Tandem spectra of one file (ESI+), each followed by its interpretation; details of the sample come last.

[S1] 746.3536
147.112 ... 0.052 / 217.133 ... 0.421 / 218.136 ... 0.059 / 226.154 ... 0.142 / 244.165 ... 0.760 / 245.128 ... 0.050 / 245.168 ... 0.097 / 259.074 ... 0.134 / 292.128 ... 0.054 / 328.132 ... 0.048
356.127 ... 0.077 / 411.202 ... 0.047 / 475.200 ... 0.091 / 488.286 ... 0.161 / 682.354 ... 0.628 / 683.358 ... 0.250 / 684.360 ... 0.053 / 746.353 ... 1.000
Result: C35H52N7O9S+; most likely C35H51N7O9S as [M+H]+. No structure assigned. Class: Polypeptides. Confidence 0.96. RT = 4.1 min.
Chance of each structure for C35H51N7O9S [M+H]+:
  CS(=O)CCC(NC(=O)C1CCC(=O)N1)C(=O)N1CCCC1C(=O)NC(Cc1ccccc1)C(=O)N1CCCC1C(=O)NC(CCCCN)C(=O)O (in silico) 0.20
  none of these 0.80
Annotated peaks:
  746.353 C35H52N7O9S+ precursor
  245.128 C14H17N2O2+
  244.165 C11H22N3O3+
  226.154 C11H20N3O2+
  217.133 C13H17N2O+
  147.112 C6H15N2O2+

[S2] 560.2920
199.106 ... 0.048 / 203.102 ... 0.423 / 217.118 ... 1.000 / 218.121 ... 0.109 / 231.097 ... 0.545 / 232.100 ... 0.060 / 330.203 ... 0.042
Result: C24H42N5O10+; most likely C24H41N5O10 as [M+H]+. No structure assigned. Class: Polypeptides. Confidence 0.98. RT = 3.9 min.
Chance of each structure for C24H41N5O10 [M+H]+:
  CCC(C)C(NC(=O)C(CCC(=O)O)NC(=O)C(N)C(C)O)C(=O)N1CCCC1C(=O)NC(C(=O)O)C(C)O (in silico) 0.12
  CC(C)CC(NC(=O)C(CCC(=O)O)NC(=O)C(N)C(C)O)C(=O)N1CCCC1C(=O)NC(C(=O)O)C(C)O (in silico) 0.07
  none of these 0.81
Annotated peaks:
  231.097 C9H15N2O5+
  217.118 C9H17N2O4+
  203.102 C8H15N2O4+
  199.106 C9H15N2O3+

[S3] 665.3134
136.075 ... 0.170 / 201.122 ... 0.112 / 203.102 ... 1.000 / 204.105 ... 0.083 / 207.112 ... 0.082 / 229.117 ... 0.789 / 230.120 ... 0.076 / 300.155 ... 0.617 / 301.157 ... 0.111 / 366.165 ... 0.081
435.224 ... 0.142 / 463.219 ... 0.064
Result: C30H45N6O11+; most likely C30H44N6O11 as [M+H]+. No structure assigned. Class: Polypeptides. Confidence 0.97. RT = 4.0 min.
Chance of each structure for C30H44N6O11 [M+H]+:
  CC(C)CC(N)C(=O)NC(CC(=O)O)C(=O)NC(C)C(=O)NC(Cc1ccc(O)cc1)C(=O)N1CCCC1C(=O)NC(CO)C(=O)O (in silico) 0.17
  none of these 0.83
Annotated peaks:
  463.219 C27H31N2O5+
  366.165 C17H24N3O6+
  300.155 C13H22N3O5+
  229.117 C10H17N2O4+
  207.112 C11H15N2O2+
  203.102 C8H15N2O4+
  201.122 C9H17N2O3+
  136.075 C8H10NO+

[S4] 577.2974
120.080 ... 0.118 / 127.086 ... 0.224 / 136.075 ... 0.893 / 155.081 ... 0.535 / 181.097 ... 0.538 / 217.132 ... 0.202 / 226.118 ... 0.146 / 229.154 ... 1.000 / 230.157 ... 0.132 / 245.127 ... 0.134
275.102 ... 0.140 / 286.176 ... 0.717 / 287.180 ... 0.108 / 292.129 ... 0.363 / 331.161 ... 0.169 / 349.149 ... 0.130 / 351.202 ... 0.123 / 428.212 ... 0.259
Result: C27H41N6O8+; most likely C27H40N6O8 as [M+H]+. No structure assigned. Class: Polypeptides. Confidence 0.99. RT = 4.1 min.
Annotated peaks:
  428.212 C18H30N5O7+ (C9H11NO lost)
  349.149 C16H21N4O5+
  245.127 C14H17N2O2+
  229.154 C11H21N2O3+
  226.118 C10H16N3O3+
  217.132 C13H17N2O+
  181.097 C9H13N2O2+
  155.081 C7H11N2O2+
  136.075 C8H10NO+
  127.086 C6H11N2O+
  120.080 C8H10N+

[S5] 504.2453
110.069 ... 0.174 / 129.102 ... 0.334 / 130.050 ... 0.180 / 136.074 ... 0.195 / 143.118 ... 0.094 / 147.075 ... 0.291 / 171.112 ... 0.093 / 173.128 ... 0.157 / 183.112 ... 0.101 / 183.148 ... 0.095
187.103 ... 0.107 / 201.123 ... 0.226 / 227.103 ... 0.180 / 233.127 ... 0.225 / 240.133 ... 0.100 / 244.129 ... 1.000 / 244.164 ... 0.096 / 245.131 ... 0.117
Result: The ion is C24H34N5O7+. Confidence 0.90. RT = 4.0 min.
Annotated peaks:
  244.164 C11H22N3O3+
  244.129 C10H18N3O4+
  240.133 C11H18N3O3+
  233.127 C13H17N2O2+
  201.123 C9H17N2O3+
  183.148 C10H19N2O+
  183.112 C9H15N2O2+
  173.128 C8H17N2O2+
  171.112 C8H15N2O2+
  147.075 C5H11N2O3+
  143.118 C7H15N2O+
  130.050 C5H8NO3+
  129.102 C6H13N2O+

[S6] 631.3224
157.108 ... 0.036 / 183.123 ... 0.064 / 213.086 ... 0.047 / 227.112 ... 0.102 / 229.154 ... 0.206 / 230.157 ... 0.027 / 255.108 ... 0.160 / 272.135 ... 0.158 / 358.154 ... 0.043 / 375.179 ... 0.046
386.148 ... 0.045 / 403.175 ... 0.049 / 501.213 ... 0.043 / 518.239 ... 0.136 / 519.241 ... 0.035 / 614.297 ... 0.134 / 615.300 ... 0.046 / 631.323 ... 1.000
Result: C26H47N8O8S+; most likely C26H46N8O8S as [M+H]+. No structure assigned. Class: Polypeptides. Confidence 0.99. RT = 4.0 min.
Chance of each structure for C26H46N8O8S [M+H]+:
  CCC(C)C(NC(=O)C1CCCN1C(=O)C(CCSC)NC(=O)C(CC(=O)O)NC(=O)C(N)CCCNC(=N)N)C(=O)O (in silico) 0.11
  none of these 0.89
Annotated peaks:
  631.323 C26H47N8O8S+ precursor
  614.297 C26H44N7O8S+ (NH3 lost)
  386.148 C15H24N5O5S+
  272.135 C10H18N5O4+
  229.154 C11H21N2O3+
  183.123 C8H15N4O+
  157.108 C6H13N4O+

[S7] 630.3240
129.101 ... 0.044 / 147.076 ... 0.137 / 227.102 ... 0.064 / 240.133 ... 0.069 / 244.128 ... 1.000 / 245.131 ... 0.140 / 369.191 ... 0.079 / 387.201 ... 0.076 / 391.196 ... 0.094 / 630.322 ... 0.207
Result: C30H44N7O8+; most likely C30H43N7O8 as [M+H]+. No structure assigned. Class: Polypeptides. Confidence 0.99. RT = 4.0 min.
Chance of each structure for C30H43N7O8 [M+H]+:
  NCCCCC(NC(=O)C1CCC(=O)N1)C(=O)NC(Cc1ccccc1)C(=O)N1CCCC1C(=O)NC(CCC(N)=O)C(=O)O (in silico) 0.23
  none of these 0.77
Annotated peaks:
  630.322 C30H44N7O8+ precursor
  391.196 C19H27N4O5+
  369.191 C20H25N4O3+
  244.128 C10H18N3O4+
  240.133 C11H18N3O3+
  147.076 C5H11N2O3+
  129.101 C6H13N2O+

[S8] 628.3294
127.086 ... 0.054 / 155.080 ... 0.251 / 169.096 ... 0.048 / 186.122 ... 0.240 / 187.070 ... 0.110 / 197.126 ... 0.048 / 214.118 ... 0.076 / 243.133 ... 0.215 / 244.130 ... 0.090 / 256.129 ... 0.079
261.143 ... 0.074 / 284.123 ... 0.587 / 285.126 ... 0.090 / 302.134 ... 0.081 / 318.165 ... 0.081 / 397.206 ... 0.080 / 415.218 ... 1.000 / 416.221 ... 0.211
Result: C27H46N7O10+; most likely C27H45N7O10 as [M+H]+. No structure assigned. Confidence 0.99. RT = 4.2 min.
Chance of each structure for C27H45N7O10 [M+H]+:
  CCC(C)C(NC(=O)C(CCC(=O)O)NC(=O)CNC(=O)C1CCCN1C(=O)C(NC(=O)C(N)CC(N)=O)C(C)C)C(=O)O (in silico) 0.08
  CC(C)CC(NC(=O)C(CCC(=O)O)NC(=O)CNC(=O)C1CCCN1C(=O)C(NC(=O)C(N)CC(N)=O)C(C)C)C(=O)O (in silico) 0.03
  none of these 0.89
Annotated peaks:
  415.218 C18H31N4O7+
  261.143 C11H21N2O5+
  244.130 C11H14N7+
  243.133 C11H19N2O4+
  214.118 C9H16N3O3+
  187.070 C7H11N2O4+
  186.122 C8H16N3O2+
  169.096 C8H13N2O2+
  155.080 C7H11N2O2+
  127.086 C6H11N2O+

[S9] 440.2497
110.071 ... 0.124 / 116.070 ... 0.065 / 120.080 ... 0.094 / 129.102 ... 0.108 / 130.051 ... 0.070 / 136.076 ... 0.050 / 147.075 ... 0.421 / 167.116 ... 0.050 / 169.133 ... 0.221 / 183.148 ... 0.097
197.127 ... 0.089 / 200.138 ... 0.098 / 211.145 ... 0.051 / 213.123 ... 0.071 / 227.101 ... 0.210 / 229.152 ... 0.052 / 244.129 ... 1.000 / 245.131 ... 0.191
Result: C20H34N5O6+; most likely C20H33N5O6 as [M+H]+. No structure assigned. Confidence 0.94. RT = 4.3 min.
Chance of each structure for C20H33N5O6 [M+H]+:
  CC(C)C(NC(=O)C1CCCN1)C(=O)N1CCCC1C(=O)NC(CCC(N)=O)C(=O)O (in silico) 0.16
  none of these 0.84
Annotated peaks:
  244.129 C10H18N3O4+ (C10H16N2O2 lost)
  227.101 C10H15N2O4+
  213.123 C10H17N2O3+
  200.138 C9H18N3O2+
  197.127 C10H17N2O2+
  183.148 C10H19N2O+
  169.133 C9H17N2O+
  147.075 C5H11N2O3+
  136.076 C8H10NO+
  129.102 C6H13N2O+
  120.080 C8H10N+
  116.070 C5H10NO2+
  110.071 C5H8N3+

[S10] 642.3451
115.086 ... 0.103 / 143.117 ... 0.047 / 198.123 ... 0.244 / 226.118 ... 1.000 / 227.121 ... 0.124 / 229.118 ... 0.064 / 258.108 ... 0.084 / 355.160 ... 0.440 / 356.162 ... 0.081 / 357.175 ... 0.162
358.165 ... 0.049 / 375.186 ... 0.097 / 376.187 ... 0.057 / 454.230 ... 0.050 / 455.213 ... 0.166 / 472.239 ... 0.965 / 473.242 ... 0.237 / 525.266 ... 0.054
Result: C28H48N7O10+; most likely C28H47N7O10 as [M+H]+. No structure assigned. Class: Polypeptides. Confidence 0.97. RT = 4.1 min.
Chance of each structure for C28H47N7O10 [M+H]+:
  CCC(C)C(NC(=O)CN)C(=O)N1CCCC1C(=O)NC(CCC(N)=O)C(=O)NC(CCC(=O)O)C(=O)NC(C(=O)O)C(C)C (in silico) 0.10
  none of these 0.90
Annotated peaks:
  472.239 C20H34N5O8+ (C8H14N2O2 lost)
  455.213 C20H31N4O8+ (C8H17N3O2 lost)
  375.186 C15H27N4O7+
  358.165 C9H24N7O8+
  355.160 C15H23N4O6+
  226.118 C10H16N3O3+
  198.123 C9H16N3O2+
  143.117 C7H15N2O+
  115.086 C5H11N2O+

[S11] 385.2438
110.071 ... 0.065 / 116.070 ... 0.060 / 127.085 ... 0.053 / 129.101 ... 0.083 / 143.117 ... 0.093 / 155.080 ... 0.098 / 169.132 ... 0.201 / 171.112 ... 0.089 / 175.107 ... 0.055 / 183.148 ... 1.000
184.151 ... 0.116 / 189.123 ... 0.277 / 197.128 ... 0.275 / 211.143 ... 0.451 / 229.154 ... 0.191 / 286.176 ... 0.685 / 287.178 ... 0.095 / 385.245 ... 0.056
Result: C18H33N4O5+; most likely C18H32N4O5 as [M+H]+. No structure assigned. Class: Polypeptides. Confidence 0.98. RT = 3.9 min.
Chance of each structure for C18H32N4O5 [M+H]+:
  CC(C)CC(NC(=O)C1CCCN1C(=O)C(N)C(C)C)C(=O)NCC(=O)O (in silico) 0.17
  CCC(C)C(NC(=O)C1CCCN1C(=O)C(N)C(C)C)C(=O)NCC(=O)O (in silico) 0.05
  none of these 0.78
Annotated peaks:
  385.245 C18H33N4O5+ precursor
  286.176 C13H24N3O4+ (C5H9NO lost)
  229.154 C11H21N2O3+ (C7H12N2O2 lost)
  211.143 C11H19N2O2+ (C7H14N2O3 lost)
  197.128 C10H17N2O2+ (C8H16N2O3 lost)
  189.123 C8H17N2O3+ (C10H16N2O2 lost)
  183.148 C10H19N2O+
  175.107 C7H15N2O3+
  171.112 C8H15N2O2+
  169.132 C9H17N2O+
  155.080 C7H11N2O2+
  143.117 C7H15N2O+
  129.101 C6H13N2O+
  116.070 C5H10NO2+
  110.071 C5H8N3+

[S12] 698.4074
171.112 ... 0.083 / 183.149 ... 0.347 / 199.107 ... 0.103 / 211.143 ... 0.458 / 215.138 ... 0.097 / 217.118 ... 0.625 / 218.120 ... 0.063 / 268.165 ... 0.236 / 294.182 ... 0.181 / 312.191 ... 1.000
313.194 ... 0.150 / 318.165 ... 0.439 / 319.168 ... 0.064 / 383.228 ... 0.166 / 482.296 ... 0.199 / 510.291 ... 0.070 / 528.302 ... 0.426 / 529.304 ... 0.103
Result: C32H56N7O10+; most likely C32H55N7O10 as [M+H]+. No structure assigned. Class: Polypeptides. Confidence 0.99. RT = 4.1 min.
Annotated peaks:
  528.302 C24H42N5O8+ (C8H14N2O2 lost)
  510.291 C24H40N5O7+ (C8H16N2O3 lost)
  482.296 C23H40N5O6+
  383.228 C18H31N4O5+
  268.165 C13H22N3O3+
  215.138 C10H19N2O3+
  211.143 C11H19N2O2+
  199.107 C9H15N2O3+
  183.149 C10H19N2O+
  171.112 C8H15N2O2+

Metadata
Mass spectrometer: maXis
Sample: run type: medium control; medium: BHI broth, anaerobic; time: day 11; extract: methanol-water (4:1)
Study: C.acnes and S.aureus BHI coculture
